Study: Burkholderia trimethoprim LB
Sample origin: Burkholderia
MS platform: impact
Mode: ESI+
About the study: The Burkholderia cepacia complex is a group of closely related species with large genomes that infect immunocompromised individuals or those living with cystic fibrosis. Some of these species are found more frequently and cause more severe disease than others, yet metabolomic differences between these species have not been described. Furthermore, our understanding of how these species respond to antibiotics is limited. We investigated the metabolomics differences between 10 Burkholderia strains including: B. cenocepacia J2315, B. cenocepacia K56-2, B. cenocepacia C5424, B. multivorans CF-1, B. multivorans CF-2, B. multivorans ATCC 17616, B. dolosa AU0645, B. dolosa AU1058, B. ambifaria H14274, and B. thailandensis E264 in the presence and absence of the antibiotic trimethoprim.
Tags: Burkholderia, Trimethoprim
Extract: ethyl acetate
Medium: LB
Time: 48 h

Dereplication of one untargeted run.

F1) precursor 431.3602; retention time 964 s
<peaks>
431.3600, 1.00 precursor
388.3375, 0.03
387.3337, 0.09 C23H44N2NaO+
250.0054, 0.02
</peaks>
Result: Ion formula C25H48N2NaO2+; adduct and structure open. Another ion of the same compound would help confirm this.

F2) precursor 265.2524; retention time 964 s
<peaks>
265.2532, 1.00 precursor
247.2419, 0.38 C18H31+
135.1172, 0.12 C10H15+
123.1169, 0.07 C9H15+
121.1014, 0.09 C9H13+
111.1173, 0.08 C8H15+
109.1013, 0.15 C8H13+
107.0857, 0.10 C8H11+
97.1010, 0.14 C7H13+
95.0855, 0.26 C7H11+
93.0696, 0.13 C7H9+
83.0856, 0.19 C6H11+
81.0700, 0.19 C6H9+
79.0546, 0.09 C6H7+
</peaks>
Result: Ion formula C18H33O+; adduct and structure open. Class: Fatty Acyls.

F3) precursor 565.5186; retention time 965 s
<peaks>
529.4970, 0.10 C36H65O2+
284.2666, 0.13
283.2631, 0.75 C18H35O2+
266.2559, 0.18
265.2524, 1.00 C18H33O+
247.2417, 0.19 C18H31+
149.1324, 0.12 C11H17+
135.1166, 0.15 C10H15+
121.1011, 0.15 C9H13+
109.1011, 0.12 C8H13+
97.1012, 0.15 C7H13+
95.0856, 0.16 C7H11+
83.0856, 0.13 C6H11+
81.0698, 0.09 C6H9+
</peaks>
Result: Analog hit: DG 36:2 | [M+H]+ | delta -56.0262 | -C3H4O. (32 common, 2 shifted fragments) So [M+H]+ of C36H68O4. Treat the relationship as a lead only.

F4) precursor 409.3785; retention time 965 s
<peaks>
409.3789, 1.00 precursor
391.3685, 0.10 C25H47N2O+
311.2697, 0.03
295.2745, 0.04
250.1777, 0.06
221.1749, 0.05
129.1390, 0.05 C7H17N2+
113.1153, 0.07
112.1122, 0.88 C7H14N+
95.0855, 0.04 C7H11+
86.0965, 0.20 C5H12N+
85.0842, 0.03
84.0808, 0.59 C5H10N+
81.0699, 0.03
</peaks>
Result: Ion formula C25H49N2O2+; adduct and structure open.

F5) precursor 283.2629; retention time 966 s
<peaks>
265.2528, 0.75 C18H33O+
247.2420, 1.00 C18H31+
163.1481, 0.30
153.1275, 0.40 C10H17O+
149.1325, 0.44 C11H17+
139.1115, 0.35 C9H15O+
135.1168, 0.46 C10H15+
125.0959, 0.32 C8H13O+
121.1012, 0.44 C9H13+
107.0855, 0.32 C8H11+
97.1011, 0.44 C7H13+
95.0856, 0.47 C7H11+
83.0856, 0.46 C6H11+
81.0700, 0.35 C6H9+
</peaks>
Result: Ion formula C18H35O2+; adduct and structure open.

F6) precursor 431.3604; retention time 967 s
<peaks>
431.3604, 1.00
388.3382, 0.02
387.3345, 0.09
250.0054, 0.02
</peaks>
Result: Ion formula C25H48N2NaO2+; adduct and structure open. Another ion of the same compound would help confirm this.

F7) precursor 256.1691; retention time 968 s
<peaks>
256.1690, 1.00 precursor
198.0915, 0.08 C13H12NO+
186.0923, 0.08
184.0764, 0.09 C12H10NO+
174.0867, 0.06
173.0835, 0.43 C11H11NO+•
144.0799, 0.08 C10H10N+
</peaks>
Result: Ion formula C17H22NO+; adduct and structure open. Class: Quinolines and derivatives.

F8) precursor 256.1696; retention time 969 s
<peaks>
256.1693, 1.00 precursor
198.0913, 0.10 C13H12NO+ (*C=CCc1[nH]c2ccccc2c(=O)c1C)
186.0901, 0.06 C12H12NO+
184.0763, 0.14 C12H10NO+
174.0883, 0.09
173.0834, 0.62 C11H11NO+•
172.0758, 0.07 C11H10NO+ (*Cc1[nH]c2ccccc2c(=O)c1C)
144.0804, 0.07 C10H10N+
</peaks>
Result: [M+H]+, C17H21NO, CCCCC=CCc1[nH]c2ccccc2c(=O)c1C, 2-(2-Heptenyl)-3-methyl-4-quinolinol [level 2]

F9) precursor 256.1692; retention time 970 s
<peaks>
256.1695, 1.00 precursor
198.0915, 0.13 C13H12NO+ (*C=CCc1[nH]c2ccccc2c(=O)c1C)
186.0916, 0.05 C12H12NO+
184.0750, 0.11 C12H10NO+
174.0887, 0.08
173.0835, 0.64 C11H11NO+•
172.0753, 0.04 C11H10NO+ (*Cc1[nH]c2ccccc2c(=O)c1C)
144.0805, 0.08 C10H10N+
</peaks>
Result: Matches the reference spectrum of 2-(2-Heptenyl)-3-methyl-4-quinolinol. Formula C17H21NO, ion [M+H]+, structure CCCCC=CCc1[nH]c2ccccc2c(=O)c1C. A positional isomer or stereoisomer could give the same spectrum.

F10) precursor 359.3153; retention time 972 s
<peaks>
342.3086, 0.24
341.3051, 1.00 C21H41O3+
285.2790, 0.12 C18H37O2+
268.2719, 0.15
267.2681, 0.92 C18H35O+
137.1323, 0.11 C10H17+
123.1170, 0.15 C9H15+
109.1014, 0.29 C8H13+
97.1014, 0.21 C7H13+
95.0856, 0.54 C7H11+
85.1012, 0.29 C6H13+
83.0859, 0.16 C6H11+
81.0700, 0.25 C6H9+
71.0856, 0.18 C5H11+
</peaks>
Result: C21H42O4, [M+H]+: MG 18:0 or an isomer (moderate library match).

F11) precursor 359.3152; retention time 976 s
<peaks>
342.3090, 0.20
341.3053, 1.00 C21H41O3+
285.2791, 0.12 C18H37O2+
268.2723, 0.16
267.2684, 0.86 C18H35O+
123.1169, 0.15 C9H15+
111.1168, 0.10 C8H15+
109.1013, 0.30 C8H13+
97.1013, 0.20 C7H13+
95.0856, 0.53 C7H11+
85.1013, 0.33 C6H13+
83.0855, 0.14 C6H11+
81.0698, 0.24 C6H9+
71.0854, 0.21 C5H11+
</peaks>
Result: MG 18:0, C21H42O4, [M+H]+ (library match).

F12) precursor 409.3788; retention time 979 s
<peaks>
409.3786, 0.41 precursor
392.3713, 0.03
391.3687, 0.07 C25H47N2O+
128.1086, 0.03
113.1140, 0.03
112.1120, 0.43 C7H14N+
100.0762, 0.05 C5H10NO+
86.0965, 0.14 C5H12N+
85.0843, 0.06
84.0808, 1.00 C5H10N+
</peaks>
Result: Ion formula C25H49N2O2+; adduct and structure open.

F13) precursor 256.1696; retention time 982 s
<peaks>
256.1695, 1.00 precursor
198.0907, 0.12 C13H12NO+ (*C=CCc1[nH]c2ccccc2c(=O)c1C)
186.0915, 0.09 C12H12NO+
184.0750, 0.13 C12H10NO+
174.0885, 0.09
173.0829, 0.66 C11H11NO+•
172.0757, 0.04 C11H10NO+ (*Cc1[nH]c2ccccc2c(=O)c1C)
145.0866, 0.05
144.0807, 0.11 C10H10N+
</peaks>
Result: Level 2: 2-(2-Heptenyl)-3-methyl-4-quinolinol | C17H21NO | [M+H]+ | C(C=CCc1[nH]c2ccccc2c(=O)c1C)CCC Regioisomers cannot be ruled out by MS2.

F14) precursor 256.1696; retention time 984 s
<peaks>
256.1695, 1.00 precursor
198.0912, 0.13 C13H12NO+ (*C=CCc1[nH]c2ccccc2c(=O)c1C)
186.0911, 0.05 C12H12NO+
184.0756, 0.15 C12H10NO+
174.0890, 0.11
173.0833, 0.64 C11H11NO+•
172.0763, 0.06 C11H10NO+ (*Cc1[nH]c2ccccc2c(=O)c1C)
144.0808, 0.11 C10H10N+
</peaks>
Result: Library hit: 2-(2-Heptenyl)-3-methyl-4-quinolinol; C17H21NO; [M+H]+; CCCCC=CCc1[nH]c2ccccc2c(=O)c1C.

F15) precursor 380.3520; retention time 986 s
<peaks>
380.3525, 1.00 precursor
109.1017, 0.07 C8H13+
102.0912, 0.52 C5H12NO+
95.0858, 0.07 C7H11+
85.0650, 0.66 C5H9O+
84.0808, 0.87 C5H10N+
83.0854, 0.05 C6H11+
</peaks>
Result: Ion formula C24H46NO2+; adduct and structure open.

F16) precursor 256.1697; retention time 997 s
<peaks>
256.1694, 1.00 precursor
212.1050, 0.04
200.1066, 0.05 C13H14NO+ (*C=CCc1[nH]c2ccccc2c(=O)c1C)
198.0909, 0.10 C13H12NO+ (*C=CCc1[nH]c2ccccc2c(=O)c1C)
186.0916, 0.07 C12H12NO+
184.0757, 0.17 C12H10NO+
174.0889, 0.12
173.0835, 0.72 C11H11NO+•
172.0765, 0.04 C11H10NO+ (*Cc1[nH]c2ccccc2c(=O)c1C)
145.0878, 0.04
144.0801, 0.11 C10H10N+
</peaks>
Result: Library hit: 2-(2-Heptenyl)-3-methyl-4-quinolinol; C17H21NO; [M+H]+; CCCCC=CCc1[nH]c2ccccc2c(=O)c1C.

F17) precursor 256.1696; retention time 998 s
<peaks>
256.1700, 1.00 precursor
212.1077, 0.04 C14H14NO+
198.0933, 0.10
187.0973, 0.03
186.0909, 0.09 C12H12NO+
184.0759, 0.20 C12H10NO+
174.0869, 0.12
173.0835, 0.68 C11H11NO+•
172.0761, 0.04 C11H10NO+
145.0860, 0.03
144.0816, 0.11 C10H10N+
</peaks>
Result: Ion formula C17H22NO+; adduct and structure open. Class: Quinolines and derivatives.

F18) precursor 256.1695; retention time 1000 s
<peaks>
256.1698, 1.00 precursor
212.1069, 0.05 C14H14NO+
198.0921, 0.13 C13H12NO+ (*C=CCc1[nH]c2ccccc2c(=O)c1C)
187.0983, 0.04
186.0911, 0.11 C12H12NO+
184.0762, 0.18 C12H10NO+
174.0878, 0.10
173.0836, 0.76 C11H11NO+•
144.0811, 0.12 C10H10N+
130.0641, 0.03 C9H8N+
</peaks>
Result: 2-(2-Heptenyl)-3-methyl-4-quinolinol, C17H21NO, [M+H]+, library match (level 2). SMILES CCCCC=CCc1[nH]c2ccccc2c(=O)c1C

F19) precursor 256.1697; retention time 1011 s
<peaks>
256.1696, 1.00 precursor
212.1085, 0.07
199.0971, 0.03
198.0914, 0.16 C13H12NO+
187.1000, 0.04
186.0909, 0.08 C12H12NO+
184.0755, 0.19 C12H10NO+
174.0870, 0.12
173.0835, 0.77 C11H11NO+•
172.0753, 0.08 C11H10NO+
144.0806, 0.18 C10H10N+
130.0652, 0.03 C9H8N+
</peaks>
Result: Ion formula C17H22NO+; adduct and structure open.

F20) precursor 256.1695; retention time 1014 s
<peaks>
256.1697, 1.00 precursor
200.1066, 0.04 C13H14NO+ (*C=CCc1[nH]c2ccccc2c(=O)c1C)
198.0913, 0.15 C13H12NO+ (*C=CCc1[nH]c2ccccc2c(=O)c1C)
187.0979, 0.04
186.0920, 0.07 C12H12NO+
185.0777, 0.05
184.0757, 0.21 C12H10NO+
174.0880, 0.10
173.0839, 0.79 C11H11NO+•
172.0766, 0.06 C11H10NO+ (*Cc1[nH]c2ccccc2c(=O)c1C)
144.0813, 0.15 C10H10N+
</peaks>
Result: Level 2: 2-(2-Heptenyl)-3-methyl-4-quinolinol | C17H21NO | [M+H]+ | CCCCC=CCc1[nH]c2ccccc2c(=O)c1C

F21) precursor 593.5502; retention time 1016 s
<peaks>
298.2826, 0.22
297.2789, 1.00 C19H37O2+
280.2723, 0.12
279.2685, 0.63 C19H35O+
261.2577, 0.17 C19H33+
163.1482, 0.07 C12H19+
149.1325, 0.10 C11H17+
139.1117, 0.08 C9H15O+
135.1169, 0.10 C10H15+
121.1011, 0.09 C9H13+
109.1014, 0.10 C8H13+
97.1013, 0.10 C7H13+
95.0854, 0.11 C7H11+
83.0856, 0.10 C6H11+
</peaks>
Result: Ion formula C38H73O4+; adduct and structure open.

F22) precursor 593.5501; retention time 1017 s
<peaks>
298.2828, 0.19
297.2788, 1.00 C19H37O2+
280.2722, 0.13
279.2683, 0.70 C19H35O+
261.2575, 0.19 C19H33+
163.1485, 0.08 C12H19+
149.1324, 0.11 C11H17+
139.1116, 0.07 C9H15O+
135.1171, 0.11 C10H15+
121.1012, 0.09 C9H13+
109.1013, 0.09 C8H13+
97.1011, 0.13 C7H13+
95.0854, 0.10 C7H11+
83.0856, 0.12 C6H11+
</peaks>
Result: Ion formula C38H73O4+; adduct and structure open.

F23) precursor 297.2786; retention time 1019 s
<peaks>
279.2681, 1.00 C19H35O+
261.2576, 0.92 C19H33+
163.1483, 0.39 C12H19+
153.1276, 0.43 C10H17O+
149.1323, 0.44 C11H17+
139.1119, 0.41 C9H15O+
135.1169, 0.51 C10H15+
121.1013, 0.55 C9H13+
107.0856, 0.39 C8H11+
97.1012, 0.61 C7H13+
97.0649, 0.43 C6H9O+
95.0856, 0.64 C7H11+
83.0856, 0.75 C6H11+
81.0699, 0.49 C6H9+
</peaks>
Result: Ion formula C19H37O2+; adduct and structure open.

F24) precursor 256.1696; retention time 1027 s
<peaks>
256.1695, 1.00 precursor
212.1075, 0.05 C14H14NO+
199.0992, 0.04
198.0910, 0.13 C13H12NO+ (*C=CCc1[nH]c2ccccc2c(=O)c1C)
186.0904, 0.09 C12H12NO+
184.0757, 0.16 C12H10NO+
174.0873, 0.09
173.0835, 0.67 C11H11NO+•
172.0764, 0.05 C11H10NO+ (*Cc1[nH]c2ccccc2c(=O)c1C)
145.0864, 0.04
144.0808, 0.12 C10H10N+
</peaks>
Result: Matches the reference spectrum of 2-(2-Heptenyl)-3-methyl-4-quinolinol. Formula C17H21NO, ion [M+H]+, structure CCCCC=CCc1[nH]c2ccccc2c(=O)c1C. No standard was run, so an isomer is possible.

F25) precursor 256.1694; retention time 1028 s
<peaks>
256.1692, 1.00 precursor
212.1091, 0.04
198.0910, 0.14 C13H12NO+ (*C=CCc1[nH]c2ccccc2c(=O)c1C)
186.0921, 0.09 C12H12NO+
184.0749, 0.19 C12H10NO+
174.0870, 0.12
173.0832, 0.84 C11H11NO+•
172.0761, 0.05 C11H10NO+ (*Cc1[nH]c2ccccc2c(=O)c1C)
144.0801, 0.16 C10H10N+
130.0649, 0.03 C9H8N+
</peaks>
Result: [M+H]+, C17H21NO, CCCCC=CCc1[nH]c2ccccc2c(=O)c1C, 2-(2-Heptenyl)-3-methyl-4-quinolinol [level 2]

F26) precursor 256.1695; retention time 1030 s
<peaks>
256.1697, 1.00 precursor
212.1067, 0.04 C14H14NO+
198.0907, 0.10 C13H12NO+ (*C=CCc1[nH]c2ccccc2c(=O)c1C)
186.0918, 0.06 C12H12NO+
184.0762, 0.18 C12H10NO+
174.0870, 0.08
173.0836, 0.57 C11H11NO+•
172.0763, 0.04 C11H10NO+ (*Cc1[nH]c2ccccc2c(=O)c1C)
144.0807, 0.14 C10H10N+
</peaks>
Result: Level 2: 2-(2-Heptenyl)-3-methyl-4-quinolinol | C17H21NO | [M+H]+ | C(=CCc1[nH]c2ccccc2c(=O)c1C)CCCC

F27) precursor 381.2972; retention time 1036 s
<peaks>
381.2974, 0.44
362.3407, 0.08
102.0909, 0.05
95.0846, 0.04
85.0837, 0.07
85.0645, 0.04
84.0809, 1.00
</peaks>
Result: No annotation.

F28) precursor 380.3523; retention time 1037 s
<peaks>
380.3525, 0.38 precursor
362.3420, 0.07 C24H44NO+
102.0913, 0.04 C5H12NO+
85.0840, 0.05
85.0651, 0.06 C5H9O+
84.0808, 1.00 C5H10N+
</peaks>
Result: Ion formula C24H46NO2+; adduct and structure open.

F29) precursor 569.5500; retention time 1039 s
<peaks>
303.2889, 0.11 C18H39O3+
286.2820, 0.11
285.2786, 0.74 C18H37O2+
268.2726, 0.16
267.2682, 1.00 C18H35O+
123.1172, 0.07 C9H15+
111.1167, 0.07 C8H15+
109.1007, 0.11 C8H13+
97.1009, 0.11 C7H13+
95.0856, 0.20 C7H11+
85.1013, 0.13 C6H13+
83.0858, 0.08 C6H11+
81.0698, 0.08 C6H9+
71.0857, 0.08 C5H11+
</peaks>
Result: Ion formula C36H73O4+; adduct and structure open.

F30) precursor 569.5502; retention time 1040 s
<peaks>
303.2889, 0.07 C18H39O3+
286.2821, 0.10
285.2783, 0.68 C18H37O2+
268.2715, 0.15
267.2682, 1.00 C18H35O+
249.2567, 0.05 C18H33+
137.1325, 0.07 C10H17+
123.1173, 0.06 C9H15+
111.1162, 0.06 C8H15+
109.1022, 0.07
97.1006, 0.08 C7H13+
95.0855, 0.14 C7H11+
85.1017, 0.12 C6H13+
71.0851, 0.05 C5H11+
</peaks>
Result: Ion formula C36H73O4+; adduct and structure open.

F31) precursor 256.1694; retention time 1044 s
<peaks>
256.1696, 1.00 precursor
212.1069, 0.04 C14H14NO+
198.0918, 0.13 C13H12NO+ (*C=CCc1[nH]c2ccccc2c(=O)c1C)
186.0912, 0.10 C12H12NO+
184.0755, 0.18 C12H10NO+
174.0877, 0.12
173.0832, 0.75 C11H11NO+•
172.0758, 0.06 C11H10NO+ (*Cc1[nH]c2ccccc2c(=O)c1C)
144.0807, 0.11 C10H10N+
130.0652, 0.03 C9H8N+
</peaks>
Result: Level 2: 2-(2-Heptenyl)-3-methyl-4-quinolinol | C17H21NO | [M+H]+ | CCCCC=CCc1[nH]c2ccccc2c(=O)c1C

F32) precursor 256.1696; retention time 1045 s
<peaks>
256.1696, 1.00 precursor
212.1074, 0.03 C14H14NO+
200.1074, 0.04 C13H14NO+ (*C=CCc1[nH]c2ccccc2c(=O)c1C)
198.0923, 0.08 C13H12NO+ (*C=CCc1[nH]c2ccccc2c(=O)c1C)
186.0916, 0.06 C12H12NO+
184.0748, 0.15 C12H10NO+
174.0884, 0.09
173.0837, 0.53 C11H11NO+•
172.0753, 0.04 C11H10NO+ (*Cc1[nH]c2ccccc2c(=O)c1C)
144.0814, 0.09 C10H10N+
</peaks>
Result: [M+H]+, C17H21NO, CCCCC=CCc1[nH]c2ccccc2c(=O)c1C, 2-(2-Heptenyl)-3-methyl-4-quinolinol [level 2]

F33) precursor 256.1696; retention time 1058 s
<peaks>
256.1694, 1.00 precursor
212.1075, 0.03 C14H14NO+
198.0913, 0.12 C13H12NO+ (*C=CCc1[nH]c2ccccc2c(=O)c1C)
187.0978, 0.03
186.0920, 0.07 C12H12NO+
184.0753, 0.18 C12H10NO+
174.0887, 0.10
173.0833, 0.71 C11H11NO+•
172.0754, 0.04 C11H10NO+ (*Cc1[nH]c2ccccc2c(=O)c1C)
144.0808, 0.14 C10H10N+
</peaks>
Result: Putatively 2-(2-Heptenyl)-3-methyl-4-quinolinol (C17H21NO, [M+H]+): c1cccc2[nH]c(CC=CCCCC)c(C)c(=O)c12
